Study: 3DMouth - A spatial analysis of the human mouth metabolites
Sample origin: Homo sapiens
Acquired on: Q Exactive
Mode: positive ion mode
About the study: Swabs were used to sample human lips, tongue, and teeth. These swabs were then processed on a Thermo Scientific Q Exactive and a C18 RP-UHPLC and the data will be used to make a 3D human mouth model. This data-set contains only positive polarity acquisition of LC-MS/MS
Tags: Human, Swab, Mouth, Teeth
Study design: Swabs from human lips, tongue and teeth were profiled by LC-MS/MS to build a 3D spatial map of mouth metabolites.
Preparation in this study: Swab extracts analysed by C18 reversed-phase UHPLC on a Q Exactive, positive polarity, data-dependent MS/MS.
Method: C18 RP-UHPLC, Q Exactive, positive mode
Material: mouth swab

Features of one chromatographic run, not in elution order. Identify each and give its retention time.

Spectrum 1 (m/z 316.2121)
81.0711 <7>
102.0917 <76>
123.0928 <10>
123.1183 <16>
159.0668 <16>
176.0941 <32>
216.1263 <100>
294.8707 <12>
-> C16H30NO5+; most likely C16H29NO5 as [M+H]+. No structure assigned. (p = 0.98). Elutes at 1.4 min.
Peak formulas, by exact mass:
m/z 81.0711 C6H9+
m/z 102.0917 C5H12NO+
m/z 123.1183 C9H15+
m/z 159.0668 C7H11O4+
m/z 176.0941 C7H14NO4+
m/z 216.1263 C10H18NO4+
Ranked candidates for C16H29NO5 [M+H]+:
COC(=O)CCC(=O)OCCN1C(C)(C)CC(O)CC1(C)C (37%)
C=C(CC(=O)OC)OOCCN1C(C)(C)CC(O)CC1(C)C (4%)
CC1(C)CC(O)CC(C)(C)N1CCOC(=O)CCCC(=O)O (in silico) (3%)
something else (56%)

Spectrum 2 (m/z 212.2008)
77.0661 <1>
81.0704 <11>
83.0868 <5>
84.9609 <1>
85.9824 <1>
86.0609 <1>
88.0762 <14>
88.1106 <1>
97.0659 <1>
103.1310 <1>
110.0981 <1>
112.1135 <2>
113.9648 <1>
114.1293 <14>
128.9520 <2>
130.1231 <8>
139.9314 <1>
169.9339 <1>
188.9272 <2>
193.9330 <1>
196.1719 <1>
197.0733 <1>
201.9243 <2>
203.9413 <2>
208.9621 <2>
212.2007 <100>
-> C13H26NO+; most likely C13H25NO as [M+H]+. No structure assigned. (p = 0.93). Elutes at 0.9 min.
Peak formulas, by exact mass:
m/z 81.0704 C6H9+
m/z 83.0868 C6H11+
m/z 86.0609 C4H8NO+
m/z 88.0762 C4H10NO+
m/z 88.1106 C5H14N+
m/z 97.0659 C6H9O+
m/z 110.0981 C7H12N+
m/z 112.1135 C7H14N+
m/z 114.1293 C7H16N+ loss of C6H10O
m/z 130.1231 C7H16NO+ loss of C6H10
m/z 196.1719 C12H22NO+ loss of CH4
m/z 212.2007 precursor
Ranked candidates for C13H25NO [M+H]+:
N-cyclohexyl-N,4-dimethylpentanamide, CC(C)CCC(=O)N(C)C1CCCCC1 (14%)
something else (86%)

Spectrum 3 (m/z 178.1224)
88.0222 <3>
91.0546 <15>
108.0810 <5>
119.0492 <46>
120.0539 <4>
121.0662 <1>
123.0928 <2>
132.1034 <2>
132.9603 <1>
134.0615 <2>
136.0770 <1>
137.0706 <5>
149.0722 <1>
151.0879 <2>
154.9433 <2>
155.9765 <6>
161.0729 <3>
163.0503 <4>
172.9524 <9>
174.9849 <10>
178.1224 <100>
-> Composition C11H16NO+; not identified further. (p = 1.00). Elutes at 1.4 min.
Peak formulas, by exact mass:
m/z 91.0546 C7H7+ loss of C4H9NO
m/z 108.0810 C7H10N+ loss of C4H6O
m/z 119.0492 C8H7O+ loss of C3H9N
m/z 134.0615 C8H8NO+ loss of C3H8
m/z 178.1224 precursor
Ranked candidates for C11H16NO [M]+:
(2-formylphenyl)methyl-trimethylazanium, C[N+](C)(C)Cc1ccccc1C=O (30%)
trimethyl-(4-methylbenzoyl)azanium, Cc1ccc(C(=O)[N+](C)(C)C)cc1 (16%)
(3-formylphenyl)methyl-trimethylazanium, C[N+](C)(C)Cc1cccc(C=O)c1 (5%)
[(E)-2-(4-hydroxyphenyl)ethenyl]-trimethylazanium, C[N+](C)(C)C=Cc1ccc(O)cc1 (4%)
something else (45%)

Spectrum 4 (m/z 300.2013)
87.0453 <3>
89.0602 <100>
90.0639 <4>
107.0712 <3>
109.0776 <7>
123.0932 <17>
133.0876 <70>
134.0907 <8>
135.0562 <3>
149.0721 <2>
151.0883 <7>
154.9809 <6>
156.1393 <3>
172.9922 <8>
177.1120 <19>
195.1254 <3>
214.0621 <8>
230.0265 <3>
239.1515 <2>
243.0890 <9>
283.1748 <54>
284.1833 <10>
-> Hexaethylene glycol, OCCOCCOCCOCCOCCOCCO; C12H26O7, [M+NH4]+. No standard was run. (p = 0.91). Elutes at 1.6 min.
Peak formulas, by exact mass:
m/z 89.0602 C4H9O2+
m/z 283.1748 C12H27O7+ loss of NH3
Ranked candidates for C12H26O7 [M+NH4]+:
Hexaethylene glycol, OCCOCCOCCOCCOCCOCCO (91%)
something else (9%)

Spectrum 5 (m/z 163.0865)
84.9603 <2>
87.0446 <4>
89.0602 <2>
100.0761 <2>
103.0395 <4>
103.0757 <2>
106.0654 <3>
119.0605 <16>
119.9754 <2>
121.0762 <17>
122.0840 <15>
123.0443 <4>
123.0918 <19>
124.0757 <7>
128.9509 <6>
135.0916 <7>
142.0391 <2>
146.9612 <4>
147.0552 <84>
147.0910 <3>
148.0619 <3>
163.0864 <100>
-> Composition C9H11N2O+; not identified further. (p = 0.99). Elutes at 0.4 min.
Peak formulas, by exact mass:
m/z 119.0605 C7H7N2+ loss of C2H4O
m/z 121.0762 C7H9N2+ loss of C2H2O
m/z 124.0757 C7H10NO+ loss of C2HN
m/z 135.0916 C8H11N2+ loss of CO
m/z 147.0552 C8H7N2O+ loss of CH4
m/z 163.0864 precursor

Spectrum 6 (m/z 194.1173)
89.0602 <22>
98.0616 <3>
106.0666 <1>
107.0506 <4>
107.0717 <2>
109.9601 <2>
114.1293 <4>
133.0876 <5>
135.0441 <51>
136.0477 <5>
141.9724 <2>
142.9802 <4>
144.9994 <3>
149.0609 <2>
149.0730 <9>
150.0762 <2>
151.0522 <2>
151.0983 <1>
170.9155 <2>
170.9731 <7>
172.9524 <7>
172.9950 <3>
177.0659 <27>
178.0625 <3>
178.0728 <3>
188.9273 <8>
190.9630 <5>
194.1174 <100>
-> Composition C11H16NO2+; not identified further. (p = 0.98). Elutes at 1.0 min.
Peak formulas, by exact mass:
m/z 98.0616 C5H8NO+ loss of C6H8O
m/z 107.0506 C7H7O+ loss of C4H9NO
m/z 135.0441 C8H7O2+ loss of C3H9N
m/z 194.1174 precursor

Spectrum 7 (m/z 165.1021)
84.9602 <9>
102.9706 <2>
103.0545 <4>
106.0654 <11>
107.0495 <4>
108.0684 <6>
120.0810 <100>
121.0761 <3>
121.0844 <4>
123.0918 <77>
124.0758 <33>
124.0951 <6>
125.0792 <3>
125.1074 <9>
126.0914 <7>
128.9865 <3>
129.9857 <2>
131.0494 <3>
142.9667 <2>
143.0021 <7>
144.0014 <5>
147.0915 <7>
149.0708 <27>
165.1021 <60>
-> Composition C9H13N2O+; not identified further. (p = 0.97). Elutes at 0.5 min.
Peak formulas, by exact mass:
m/z 106.0654 C7H8N+ loss of C2H5NO
m/z 120.0810 C8H10N+ loss of CH3NO
m/z 123.0918 C7H11N2+ loss of C2H2O
m/z 124.0758 C7H10NO+ loss of C2H3N
m/z 126.0914 C7H12NO+ loss of C2HN
m/z 147.0915 C9H11N2+ loss of H2O
m/z 149.0708 C8H9N2O+ loss of CH4
m/z 165.1021 precursor

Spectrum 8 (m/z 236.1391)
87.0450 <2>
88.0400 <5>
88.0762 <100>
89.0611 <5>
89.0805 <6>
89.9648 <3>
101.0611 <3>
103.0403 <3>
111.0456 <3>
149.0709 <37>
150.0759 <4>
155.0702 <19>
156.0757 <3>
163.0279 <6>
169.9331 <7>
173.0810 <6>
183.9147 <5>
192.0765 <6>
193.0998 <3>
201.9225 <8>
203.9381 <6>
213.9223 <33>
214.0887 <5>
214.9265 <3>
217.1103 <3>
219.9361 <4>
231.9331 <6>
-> C12H18N3O2+; most likely C12H17N3O2 as [M+H]+. No structure assigned. (p = 0.94). Elutes at 0.8 min.
Peak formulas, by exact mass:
m/z 88.0400 C3H6NO2+
m/z 88.0762 C4H10NO+
m/z 149.0709 C8H9N2O+ loss of C4H9NO
m/z 192.0765 C9H10N3O2+ loss of C3H8
Ranked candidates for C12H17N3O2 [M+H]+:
N-(3-amino-4-methylphenyl)morpholine-4-carboxamide, Cc1ccc(NC(=O)N2CCOCC2)cc1N (23%)
N-(5-amino-2-methylphenyl)morpholine-4-carboxamide, Cc1ccc(N)cc1NC(=O)N1CCOCC1 (5%)
something else (72%)

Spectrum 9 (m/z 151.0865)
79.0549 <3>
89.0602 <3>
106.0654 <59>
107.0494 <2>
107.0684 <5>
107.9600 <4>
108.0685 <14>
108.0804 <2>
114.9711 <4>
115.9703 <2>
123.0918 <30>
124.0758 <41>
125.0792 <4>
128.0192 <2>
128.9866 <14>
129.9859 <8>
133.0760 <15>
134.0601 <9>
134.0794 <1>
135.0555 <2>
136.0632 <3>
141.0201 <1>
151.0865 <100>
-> C8H11N2O+; most likely C8H10N2O as [M+H]+. No structure assigned. (p = 0.94). Elutes at 0.5 min.
Peak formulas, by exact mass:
m/z 79.0549 C6H7+ loss of C2H4N2O
m/z 106.0654 C7H8N+ loss of CH3NO
m/z 108.0804 C7H10N+ loss of HNCO
m/z 123.0918 C7H11N2+ loss of CO
m/z 124.0758 C7H10NO+ loss of HCN
m/z 134.0601 C8H8NO+ loss of NH3
m/z 151.0865 precursor

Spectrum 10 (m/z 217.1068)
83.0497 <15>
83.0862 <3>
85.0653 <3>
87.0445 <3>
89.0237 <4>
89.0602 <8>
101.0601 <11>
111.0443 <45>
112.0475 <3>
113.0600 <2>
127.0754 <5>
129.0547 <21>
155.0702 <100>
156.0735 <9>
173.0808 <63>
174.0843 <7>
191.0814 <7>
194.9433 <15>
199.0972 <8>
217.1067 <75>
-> Composition C10H17O5+; not identified further. (p = 0.99). Elutes at 1.6 min.
Peak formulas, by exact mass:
m/z 83.0497 C5H7O+
m/z 89.0602 C4H9O2+
m/z 101.0601 C5H9O2+
m/z 111.0443 C6H7O2+
m/z 127.0754 C7H11O2+ loss of C3H6O3
m/z 129.0547 C6H9O3+ loss of C4H8O2
m/z 173.0808 C8H13O4+ loss of C2H4O
m/z 199.0972 C10H15O4+ loss of H2O
m/z 217.1067 precursor

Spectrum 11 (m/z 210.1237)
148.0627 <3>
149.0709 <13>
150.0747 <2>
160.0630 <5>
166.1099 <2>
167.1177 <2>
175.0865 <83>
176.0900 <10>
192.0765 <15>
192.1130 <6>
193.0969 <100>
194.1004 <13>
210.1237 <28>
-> C10H16N3O2+; most likely C10H15N3O2 as [M+H]+. No structure assigned. (p = 0.99). Elutes at 0.5 min.
Peak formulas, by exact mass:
m/z 149.0709 C8H9N2O+ loss of C2H7NO
m/z 175.0865 C10H11N2O+ loss of H2O + NH3
m/z 192.1130 C10H14N3O+ loss of H2O
m/z 193.0969 C10H13N2O2+ loss of NH3
m/z 210.1237 precursor

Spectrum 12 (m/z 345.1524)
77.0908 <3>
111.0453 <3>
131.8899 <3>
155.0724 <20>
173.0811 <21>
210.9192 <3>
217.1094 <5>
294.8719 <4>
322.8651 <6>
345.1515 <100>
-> Composition C14H26NaO8+; not identified further. Likely class: Fatty Acyls. Another ion of the same compound would help confirm this. (p = 0.96). Elutes at 0.3 min.
Peak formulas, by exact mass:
m/z 111.0453 C6H7O2+
m/z 217.1094 C10H17O5+
m/z 345.1515 precursor

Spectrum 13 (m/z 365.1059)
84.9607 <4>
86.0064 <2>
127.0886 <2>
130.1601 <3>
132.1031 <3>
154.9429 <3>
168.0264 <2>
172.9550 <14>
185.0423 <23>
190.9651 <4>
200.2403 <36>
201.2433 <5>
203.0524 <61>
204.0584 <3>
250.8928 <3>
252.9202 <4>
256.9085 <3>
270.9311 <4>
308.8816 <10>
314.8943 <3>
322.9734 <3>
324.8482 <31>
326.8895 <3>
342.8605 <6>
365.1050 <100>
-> Composition C12H22NaO11+; not identified further. (p = 0.91). Elutes at 0.4 min.
Peak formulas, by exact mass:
m/z 172.9550 CHO10+
m/z 185.0423 C6H10NaO5+
m/z 203.0524 C6H12NaO6+
m/z 365.1050 precursor

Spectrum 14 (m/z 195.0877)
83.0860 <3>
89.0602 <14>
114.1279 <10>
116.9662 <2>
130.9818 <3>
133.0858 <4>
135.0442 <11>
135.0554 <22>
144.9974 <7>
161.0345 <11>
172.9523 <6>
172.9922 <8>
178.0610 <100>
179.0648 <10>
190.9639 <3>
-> Composition C8H11N4O2+; not identified further. (p = 1.00). Elutes at 0.7 min.
Peak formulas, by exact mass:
m/z 135.0554 C7H7N2O+ loss of CH4N2O
m/z 178.0610 C8H8N3O2+ loss of NH3
Ranked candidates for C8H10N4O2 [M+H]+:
[3-(carbamoylamino)phenyl]urea, NC(=O)Nc1cccc(NC(N)=O)c1 (38%)
3-(2-carbamoylhydrazinyl)benzamide, NC(=O)NNc1cccc(C(N)=O)c1 (4%)
something else (58%)

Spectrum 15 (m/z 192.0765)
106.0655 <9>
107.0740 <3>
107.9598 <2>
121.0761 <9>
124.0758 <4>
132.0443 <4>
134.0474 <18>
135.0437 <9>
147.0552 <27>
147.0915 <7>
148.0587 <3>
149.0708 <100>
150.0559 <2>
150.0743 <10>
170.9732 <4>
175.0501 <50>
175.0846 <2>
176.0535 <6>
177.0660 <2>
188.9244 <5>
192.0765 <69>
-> Composition C9H10N3O2+; not identified further. (p = 1.00). Elutes at 0.8 min.
Peak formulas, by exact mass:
m/z 106.0655 C7H8N+ loss of C2H2N2O2
m/z 121.0761 C7H9N2+ loss of C2HNO2
m/z 132.0443 C8H6NO+ loss of CH4N2O
m/z 135.0437 C8H7O2+ loss of CH3N3
m/z 147.0552 C8H7N2O+ loss of CH3NO
m/z 149.0708 C8H9N2O+ loss of HNCO
m/z 175.0501 C9H7N2O2+ loss of NH3
m/z 192.0765 precursor

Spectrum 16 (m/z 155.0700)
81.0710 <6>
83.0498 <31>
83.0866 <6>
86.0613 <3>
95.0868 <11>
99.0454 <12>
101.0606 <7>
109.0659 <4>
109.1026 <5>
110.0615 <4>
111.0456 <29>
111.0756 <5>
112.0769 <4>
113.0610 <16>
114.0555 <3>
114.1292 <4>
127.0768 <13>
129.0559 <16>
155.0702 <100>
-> Composition C8H11O3+; not identified further. Possibly formed in the source. (p = 0.91). Elutes at 0.1 min.
Peak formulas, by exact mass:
m/z 81.0710 C6H9+ loss of C2H2O3
m/z 83.0498 C5H7O+ loss of C3H4O2
m/z 83.0866 C6H11+ loss of C2O3
m/z 99.0454 C5H7O2+ loss of C3H4O
m/z 101.0606 C5H9O2+ loss of C3H2O
m/z 109.0659 C7H9O+ loss of CH2O2
m/z 111.0456 C6H7O2+ loss of C2H4O
m/z 113.0610 C6H9O2+ loss of C2H2O
m/z 127.0768 C7H11O2+ loss of CO
m/z 129.0559 C6H9O3+ loss of C2H2

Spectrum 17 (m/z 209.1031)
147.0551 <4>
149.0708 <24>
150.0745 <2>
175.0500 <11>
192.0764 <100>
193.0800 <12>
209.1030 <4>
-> Composition C9H13N4O2+; not identified further. (p = 1.00). Elutes at 0.8 min.
Peak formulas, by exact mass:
m/z 149.0708 C8H9N2O+ loss of CH4N2O
m/z 192.0764 C9H10N3O2+ loss of NH3
m/z 209.1030 precursor

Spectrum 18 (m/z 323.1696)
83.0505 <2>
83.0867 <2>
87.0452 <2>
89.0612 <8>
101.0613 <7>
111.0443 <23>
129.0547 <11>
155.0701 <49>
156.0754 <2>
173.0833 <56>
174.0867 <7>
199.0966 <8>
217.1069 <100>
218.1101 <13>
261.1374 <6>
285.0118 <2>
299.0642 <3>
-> Composition C14H27O8+; not identified further. (p = 0.98). Elutes at 0.1 min.
Peak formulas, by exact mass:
m/z 89.0612 C4H9O2+
m/z 101.0613 C5H9O2+
m/z 111.0443 C6H7O2+
m/z 129.0547 C6H9O3+
m/z 173.0833 C8H13O4+
m/z 217.1069 C10H17O5+

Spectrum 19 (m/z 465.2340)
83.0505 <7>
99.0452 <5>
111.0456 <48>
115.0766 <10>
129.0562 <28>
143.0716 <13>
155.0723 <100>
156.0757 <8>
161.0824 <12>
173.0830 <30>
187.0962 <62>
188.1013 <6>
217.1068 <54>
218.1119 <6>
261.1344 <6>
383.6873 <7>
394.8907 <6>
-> C21H37O11+; most likely C21H36O11 as [M+H]+. No structure assigned. Likely class: Carboxylic acids and derivatives. (p = 0.90). Elutes at 0.1 min.
Peak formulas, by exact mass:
m/z 83.0505 C5H7O+
m/z 99.0452 C5H7O2+
m/z 111.0456 C6H7O2+
m/z 115.0766 C6H11O2+
m/z 129.0562 C6H9O3+
m/z 143.0716 C7H11O3+
m/z 161.0824 C7H13O4+
m/z 173.0830 C8H13O4+
m/z 187.0962 C9H15O4+
m/z 217.1068 C10H17O5+
m/z 261.1344 C12H21O6+
